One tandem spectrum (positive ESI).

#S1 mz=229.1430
strong (>30%): 99.044 [C5H7O2+] 95.049 [C6H7O+] 139.075 [C8H11O2+] 167.070 [C9H11O3+] 121.064 [C8H9O+] 183.091
medium (5-30%): 93.070 [C7H9+] 169.123 [C10H17O2+] 211.097 109.065 [C7H9O+] 201.127 135.081 [C9H11O+] 157.083 111.080 [C7H11O+] 187.111 193.086 159.116 85.065 [C5H9O+] 149.060 [C9H9O2+] 131.085 [C10H11+] 183.116 91.054 [C7H7+] 83.984
Interpretation: Ion formula C12H21O4+; adduct and structure open. May be an in-source fragment. Retention time: 135 s.

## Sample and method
Species named by the depositors: Homo sapiens
Mass spectrometer: Q Exactive
This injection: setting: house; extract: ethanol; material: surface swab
Dataset: Homechem LCMS data
Tags: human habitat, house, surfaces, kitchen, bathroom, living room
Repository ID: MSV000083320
